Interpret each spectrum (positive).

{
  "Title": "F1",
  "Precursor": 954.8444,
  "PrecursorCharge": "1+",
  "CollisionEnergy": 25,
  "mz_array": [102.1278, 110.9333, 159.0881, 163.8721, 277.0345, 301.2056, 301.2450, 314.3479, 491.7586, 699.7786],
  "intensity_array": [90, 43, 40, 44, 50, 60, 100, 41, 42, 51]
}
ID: Unassigned. Observed at 21.7 min.

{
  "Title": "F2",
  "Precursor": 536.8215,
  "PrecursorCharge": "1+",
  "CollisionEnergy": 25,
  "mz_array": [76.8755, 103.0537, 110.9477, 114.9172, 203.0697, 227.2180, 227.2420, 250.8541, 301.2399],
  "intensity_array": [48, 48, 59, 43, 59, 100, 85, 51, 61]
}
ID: Unknown. Observed at 21.8 min.

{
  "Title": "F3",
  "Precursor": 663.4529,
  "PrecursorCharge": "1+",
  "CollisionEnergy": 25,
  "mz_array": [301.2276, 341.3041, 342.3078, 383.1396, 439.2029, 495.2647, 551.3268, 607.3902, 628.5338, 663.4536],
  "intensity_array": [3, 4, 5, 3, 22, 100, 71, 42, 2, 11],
  "label": ["", "", "", "", "C26H32O4P+", "C30H40O4P+", "", "C38H56O4P+ (loss of C4H8)", "", "precursor"]
}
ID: Putatively Tris(2,4-di-tert-butylphenyl)phosphate (C42H63O4P, [M+H]+): CC(C)(C)c1ccc(OP(=O)(Oc2ccc(C(C)(C)C)cc2C(C)(C)C)Oc2ccc(C(C)(C)C)cc2C(C)(C)C)c(C(C)(C)C)c1. Observed at 21.7 min.

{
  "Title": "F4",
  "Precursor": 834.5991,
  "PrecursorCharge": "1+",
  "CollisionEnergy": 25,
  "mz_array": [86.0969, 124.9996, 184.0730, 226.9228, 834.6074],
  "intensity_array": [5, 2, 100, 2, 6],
  "label": ["C5H12N+", "", "C5H15NO4P+", "", "precursor"]
}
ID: Lipid: PC 40:6 (C48H84NO8P, [M+H]+). Sum composition; the individual chains are not resolved. Observed at 21.7 min.

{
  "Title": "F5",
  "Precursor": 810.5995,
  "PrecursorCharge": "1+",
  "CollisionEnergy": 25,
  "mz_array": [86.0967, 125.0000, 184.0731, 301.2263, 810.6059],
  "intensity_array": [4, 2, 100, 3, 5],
  "label": ["C5H12N+", "", "C5H15NO4P+", "", "precursor"]
}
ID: C46H85NO8P+; most likely C46H84NO8P as [M+H]+. No structure assigned. Observed at 21.8 min.

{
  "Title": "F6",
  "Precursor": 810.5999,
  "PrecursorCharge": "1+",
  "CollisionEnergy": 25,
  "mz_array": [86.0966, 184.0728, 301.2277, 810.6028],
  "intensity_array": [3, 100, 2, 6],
  "label": ["", "C5H15NO4P+", "", "precursor"]
}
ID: C46H85NO8P+; most likely C46H84NO8P as [M+H]+. No structure assigned. Observed at 21.7 min.

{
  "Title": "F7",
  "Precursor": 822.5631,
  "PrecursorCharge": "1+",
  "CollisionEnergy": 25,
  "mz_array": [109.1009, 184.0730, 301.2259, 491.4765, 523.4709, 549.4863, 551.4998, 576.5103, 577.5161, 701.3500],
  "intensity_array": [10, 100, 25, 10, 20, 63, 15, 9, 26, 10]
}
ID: No confident match or formula. Observed at 21.8 min.

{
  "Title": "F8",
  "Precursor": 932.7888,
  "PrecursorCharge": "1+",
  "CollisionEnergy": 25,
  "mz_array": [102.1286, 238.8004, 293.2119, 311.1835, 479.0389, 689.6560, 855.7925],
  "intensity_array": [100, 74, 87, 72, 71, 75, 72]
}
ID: Unknown. Observed at 21.8 min.

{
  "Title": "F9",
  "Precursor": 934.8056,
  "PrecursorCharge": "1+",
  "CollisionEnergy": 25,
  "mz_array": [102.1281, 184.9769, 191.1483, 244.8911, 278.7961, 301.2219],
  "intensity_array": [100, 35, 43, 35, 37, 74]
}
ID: Unknown. Observed at 21.6 min.

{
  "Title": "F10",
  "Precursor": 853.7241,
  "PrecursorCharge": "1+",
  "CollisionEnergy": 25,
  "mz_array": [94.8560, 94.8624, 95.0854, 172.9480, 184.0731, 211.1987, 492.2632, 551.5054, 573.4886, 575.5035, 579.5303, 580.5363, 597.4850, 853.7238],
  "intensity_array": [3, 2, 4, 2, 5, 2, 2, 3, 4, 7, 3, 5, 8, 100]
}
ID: No annotation. Observed at 21.7 min.

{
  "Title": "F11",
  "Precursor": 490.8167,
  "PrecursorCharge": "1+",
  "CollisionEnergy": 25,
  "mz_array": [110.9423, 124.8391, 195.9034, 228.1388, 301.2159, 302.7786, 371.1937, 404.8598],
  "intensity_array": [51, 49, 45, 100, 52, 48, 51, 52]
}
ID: No confident match or formula. Observed at 21.7 min.

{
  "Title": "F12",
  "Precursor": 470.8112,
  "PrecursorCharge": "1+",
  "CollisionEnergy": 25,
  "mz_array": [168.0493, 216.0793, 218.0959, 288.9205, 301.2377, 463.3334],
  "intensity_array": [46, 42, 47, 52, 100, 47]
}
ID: No annotation. Observed at 21.8 min.

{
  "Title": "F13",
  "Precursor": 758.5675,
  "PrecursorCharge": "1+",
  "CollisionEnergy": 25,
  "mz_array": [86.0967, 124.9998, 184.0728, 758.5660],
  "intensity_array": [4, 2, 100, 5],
  "label": ["", "", "C5H15NO4P+", "precursor"]
}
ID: Lipid PC 34:2 (C42H80NO8P, [M+H]+); chains and positions are not fixed. Observed at 21.7 min.

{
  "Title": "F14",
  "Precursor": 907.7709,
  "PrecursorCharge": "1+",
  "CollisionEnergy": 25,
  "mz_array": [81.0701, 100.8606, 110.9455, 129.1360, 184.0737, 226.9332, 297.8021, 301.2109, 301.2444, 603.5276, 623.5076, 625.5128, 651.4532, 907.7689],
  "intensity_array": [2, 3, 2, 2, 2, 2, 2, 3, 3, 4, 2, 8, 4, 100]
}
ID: Not annotated. Observed at 21.7 min.

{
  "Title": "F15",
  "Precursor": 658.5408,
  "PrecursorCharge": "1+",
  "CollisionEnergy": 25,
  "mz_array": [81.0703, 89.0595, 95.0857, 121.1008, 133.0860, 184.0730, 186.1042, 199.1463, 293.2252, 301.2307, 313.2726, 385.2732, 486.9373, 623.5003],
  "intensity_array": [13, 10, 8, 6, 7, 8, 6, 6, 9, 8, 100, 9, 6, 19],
  "label": ["C6H9+", "", "C7H11+", "C9H13+", "", "", "", "", "", "", "", "C25H37O3+", "", ""]
}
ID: [M+NH4]+ of DG 16:0_22:6, C41H68O5 (rule-based lipid annotation). Chain lengths come from the fragments; sn-positions and double-bond positions are open. Observed at 21.6 min.

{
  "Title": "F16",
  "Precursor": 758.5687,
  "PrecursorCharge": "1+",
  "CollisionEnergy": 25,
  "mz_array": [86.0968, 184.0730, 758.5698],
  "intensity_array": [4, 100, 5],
  "label": ["", "C5H15NO4P+", "precursor"]
}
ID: Lipid PC 34:2 (C42H80NO8P, [M+H]+); chains and positions are not fixed. Observed at 21.8 min.

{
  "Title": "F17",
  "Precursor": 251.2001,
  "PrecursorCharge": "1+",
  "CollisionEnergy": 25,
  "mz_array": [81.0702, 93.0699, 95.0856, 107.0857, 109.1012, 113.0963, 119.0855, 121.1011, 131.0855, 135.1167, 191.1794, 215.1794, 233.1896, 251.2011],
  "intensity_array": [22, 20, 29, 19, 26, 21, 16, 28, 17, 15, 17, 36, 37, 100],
  "label": ["C6H9+", "C7H9+", "C7H11+", "C8H11+", "C8H13+", "C7H13O+", "C9H11+", "C9H13+", "C10H11+", "C10H15+", "C14H23+ (loss of C2H4O2)", "C16H23+ (loss of 2 H2O)", "C16H25O+ (loss of H2O)", "precursor"]
}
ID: Composition C16H27O2+; not identified further. Observed at 21.8 min.

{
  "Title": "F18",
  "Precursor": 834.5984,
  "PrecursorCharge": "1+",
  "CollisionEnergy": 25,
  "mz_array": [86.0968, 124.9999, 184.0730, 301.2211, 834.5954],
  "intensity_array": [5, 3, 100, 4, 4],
  "label": ["C5H12N+", "", "C5H15NO4P+", "", "precursor"]
}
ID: Fragments are those of a phosphatidylcholine. Mass fits PC 40:6, C48H84NO8P, as [M+H]+. Observed at 21.8 min.

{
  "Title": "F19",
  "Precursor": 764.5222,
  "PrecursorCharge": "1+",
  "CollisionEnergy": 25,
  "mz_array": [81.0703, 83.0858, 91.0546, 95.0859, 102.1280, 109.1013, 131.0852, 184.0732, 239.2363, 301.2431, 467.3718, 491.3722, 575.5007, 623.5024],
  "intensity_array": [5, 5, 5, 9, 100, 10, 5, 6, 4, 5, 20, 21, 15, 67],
  "label": ["C6H9+", "C6H11+", "C7H7+", "C7H11+", "C6H16N+", "C8H13+", "C10H11+", "C5H15NO4P+", "", "", "", "C30H51O5+", "", ""]
}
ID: Composition C43H75NO8P+; not identified further. Class: Glycerophospholipids. Observed at 21.8 min.

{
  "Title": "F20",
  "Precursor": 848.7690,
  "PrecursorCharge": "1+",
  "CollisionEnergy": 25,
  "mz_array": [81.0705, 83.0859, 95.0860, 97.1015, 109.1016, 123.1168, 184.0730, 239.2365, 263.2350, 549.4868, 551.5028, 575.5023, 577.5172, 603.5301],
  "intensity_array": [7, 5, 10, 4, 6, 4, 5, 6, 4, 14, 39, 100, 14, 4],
  "label": ["C6H9+", "C6H11+", "C7H11+", "", "C8H13+", "", "", "C16H31O+", "", "C35H65O4+", "C35H67O4+", "C37H67O4+", "", ""]
}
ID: Lipid: TG 50:2 (C53H98O6, [M+NH4]+). Only the total of carbons and double bonds is known. Observed at 21.6 min.

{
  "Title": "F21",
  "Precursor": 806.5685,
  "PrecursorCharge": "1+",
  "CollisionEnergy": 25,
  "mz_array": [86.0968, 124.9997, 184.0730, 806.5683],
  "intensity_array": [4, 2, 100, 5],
  "label": ["C5H12N+", "", "C5H15NO4P+", "precursor"]
}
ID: Lipid PC 38:6 (C46H80NO8P, [M+H]+); chains and positions are not fixed. Observed at 21.7 min.

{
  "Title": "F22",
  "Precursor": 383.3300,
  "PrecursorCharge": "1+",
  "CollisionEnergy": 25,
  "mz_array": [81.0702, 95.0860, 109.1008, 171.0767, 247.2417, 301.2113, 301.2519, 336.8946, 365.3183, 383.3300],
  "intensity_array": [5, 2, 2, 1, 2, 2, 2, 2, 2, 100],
  "label": ["C6H9+", "C7H11+", "C8H13+", "", "C18H31+", "", "C21H33O+ (loss of C6H10)", "", "", "precursor"]
}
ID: Composition C27H43O+; not identified further. Observed at 21.7 min.
Ranked candidates: 3,5-cholestadien-7-one, CC(C)CCCC(C)C1CCC2C3C(=O)C=C4C=CCCC4(C)C3CCC12C as [M+H]+, p=28% | 7-Oxocholesterol, CC(C)CCCC(C)C1CCC2C3C(=O)C=C4CC(O)CCC4(C)C3CCC12C as [M+H-H2O]+, p=13% | CC(C)CCCC(C)C1CCC2C3C(C=O)=C4C=CCCC4(C)C3CCC12C as [M+H]+, p=7% | CC1=C(C#CC2=CCCC3(C)C2CCC3C(C)CCCC(C)C)CC(O)CC1 as [M+H]+, p=5% | CC(C)CCCC(C)C1CCC2C3CC(=O)C4=CC=CCC4(C)C3CCC12C as [M+H]+, p=3% | something else, p=44%

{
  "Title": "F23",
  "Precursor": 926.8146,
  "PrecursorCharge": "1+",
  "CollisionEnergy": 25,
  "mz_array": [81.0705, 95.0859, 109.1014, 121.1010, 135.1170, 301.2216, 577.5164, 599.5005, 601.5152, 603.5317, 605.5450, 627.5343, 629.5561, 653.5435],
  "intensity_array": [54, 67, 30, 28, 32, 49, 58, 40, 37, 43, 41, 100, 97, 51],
  "label": ["C6H9+", "C7H11+", "C8H13+", "C9H13+", "C10H15+", "", "", "", "", "", "", "C41H71O4+", "", ""]
}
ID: [M+NH4]+ of TG 56:5, C59H104O6 (rule-based lipid annotation). Sum composition; the individual chains are not resolved. Observed at 21.6 min.

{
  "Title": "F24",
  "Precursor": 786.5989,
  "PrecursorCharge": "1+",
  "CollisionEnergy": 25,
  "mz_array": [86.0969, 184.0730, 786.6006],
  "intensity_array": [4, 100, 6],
  "label": ["C5H12N+", "C5H15NO4P+", "precursor"]
}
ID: Composition C44H85NO8P+; not identified further. Observed at 21.7 min.

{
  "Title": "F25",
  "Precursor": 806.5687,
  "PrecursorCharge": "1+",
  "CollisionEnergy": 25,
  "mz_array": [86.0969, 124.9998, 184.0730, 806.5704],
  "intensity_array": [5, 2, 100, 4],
  "label": ["C5H12N+", "", "C5H15NO4P+", "precursor"]
}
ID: Lipid PC 38:6 (C46H80NO8P, [M+H]+); chains and positions are not fixed. Observed at 21.9 min.

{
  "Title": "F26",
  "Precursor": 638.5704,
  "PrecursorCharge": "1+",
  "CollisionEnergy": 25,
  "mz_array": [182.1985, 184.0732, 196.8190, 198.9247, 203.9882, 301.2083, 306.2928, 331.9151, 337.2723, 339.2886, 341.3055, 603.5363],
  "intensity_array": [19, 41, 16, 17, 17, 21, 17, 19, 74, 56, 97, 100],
  "label": ["", "", "", "", "", "", "", "", "", "C21H39O3+", "C21H41O3+", "C39H71O4+ (loss of H2O + NH3)"]
}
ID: Fragments are those of a diacylglycerol. Mass fits DG 36:2, C39H72O5, as [M+NH4]+. Observed at 21.7 min.

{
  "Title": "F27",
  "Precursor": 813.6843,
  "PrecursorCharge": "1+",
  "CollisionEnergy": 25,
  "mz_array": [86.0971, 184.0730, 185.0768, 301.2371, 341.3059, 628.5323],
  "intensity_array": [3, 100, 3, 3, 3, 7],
  "label": ["", "C5H15NO4P+", "", "", "", ""]
}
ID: sphingomyelin; SM 42:2;O2; C47H93N2O6P; [M+H]+. Only the total of carbons and double bonds is known. Observed at 21.7 min.

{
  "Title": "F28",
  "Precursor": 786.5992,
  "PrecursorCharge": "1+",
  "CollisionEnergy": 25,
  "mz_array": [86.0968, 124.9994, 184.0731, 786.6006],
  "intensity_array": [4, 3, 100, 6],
  "label": ["", "", "C5H15NO4P+", "precursor"]
}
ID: Composition C44H85NO8P+; not identified further. Observed at 21.8 min.

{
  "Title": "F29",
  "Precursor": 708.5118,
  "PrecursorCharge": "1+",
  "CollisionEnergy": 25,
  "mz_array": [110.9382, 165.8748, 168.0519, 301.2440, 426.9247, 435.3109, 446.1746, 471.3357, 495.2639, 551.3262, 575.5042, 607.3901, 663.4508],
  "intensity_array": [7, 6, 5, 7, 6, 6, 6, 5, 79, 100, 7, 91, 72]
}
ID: No confident match or formula. Observed at 21.6 min.

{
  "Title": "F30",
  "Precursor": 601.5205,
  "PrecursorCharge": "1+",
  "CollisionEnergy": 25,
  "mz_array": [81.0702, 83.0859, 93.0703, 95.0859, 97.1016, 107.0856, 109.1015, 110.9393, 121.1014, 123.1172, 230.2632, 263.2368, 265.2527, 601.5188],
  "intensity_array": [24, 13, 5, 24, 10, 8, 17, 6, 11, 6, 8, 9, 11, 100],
  "label": ["C6H9+", "C6H11+", "C7H9+", "C7H11+", "C7H13+", "C8H11+", "C8H13+", "", "C9H13+", "C9H15+", "", "C18H31O+", "C18H33O+", "precursor"]
}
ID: C39H69O4+; most likely C39H70O5 as [M+H-H2O]+. No structure assigned. Observed at 21.7 min.

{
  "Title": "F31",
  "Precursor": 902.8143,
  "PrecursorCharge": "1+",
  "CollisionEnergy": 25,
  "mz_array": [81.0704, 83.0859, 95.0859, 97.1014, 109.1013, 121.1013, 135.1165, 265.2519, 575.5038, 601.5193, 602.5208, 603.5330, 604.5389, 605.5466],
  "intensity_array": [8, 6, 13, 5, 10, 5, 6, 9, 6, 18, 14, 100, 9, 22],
  "label": ["C6H9+", "C6H11+", "C7H11+", "C7H13+", "C8H13+", "C9H13+", "C10H15+", "C18H33O+", "C37H67O4+", "C39H69O4+", "", "", "", ""]
}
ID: triacylglycerol; TG 54:3; C57H104O6; [M+NH4]+. Only the total of carbons and double bonds is known. Observed at 21.7 min.

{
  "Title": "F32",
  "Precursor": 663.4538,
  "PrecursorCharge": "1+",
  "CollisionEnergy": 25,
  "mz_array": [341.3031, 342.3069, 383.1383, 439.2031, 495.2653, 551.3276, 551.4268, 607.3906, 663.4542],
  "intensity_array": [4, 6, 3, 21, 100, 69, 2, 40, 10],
  "label": ["", "", "", "C26H32O4P+", "C30H40O4P+", "C34H48O4P+", "", "C38H56O4P+ (loss of C4H8)", "precursor"]
}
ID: [M+H]+ of Tris(2,4-di-tert-butylphenyl)phosphate (C42H63O4P); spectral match. CC(C)(C)c1ccc(OP(=O)(Oc2ccc(C(C)(C)C)cc2C(C)(C)C)Oc2ccc(C(C)(C)C)cc2C(C)(C)C)c(C(C)(C)C)c1. Observed at 21.8 min.

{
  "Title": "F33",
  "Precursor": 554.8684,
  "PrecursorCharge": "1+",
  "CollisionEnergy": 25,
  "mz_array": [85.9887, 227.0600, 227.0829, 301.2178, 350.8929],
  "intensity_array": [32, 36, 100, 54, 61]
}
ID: No confident match or formula. Observed at 21.7 min.

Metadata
Sample origin: Mus musculus
Acquired on: Thermo Q Exactive Plus Orbitrap
Material: liver
Method: positive mode, reversed phase C18
Genotype: wild type
Treatment: 24 h fasting, no NAC
Sample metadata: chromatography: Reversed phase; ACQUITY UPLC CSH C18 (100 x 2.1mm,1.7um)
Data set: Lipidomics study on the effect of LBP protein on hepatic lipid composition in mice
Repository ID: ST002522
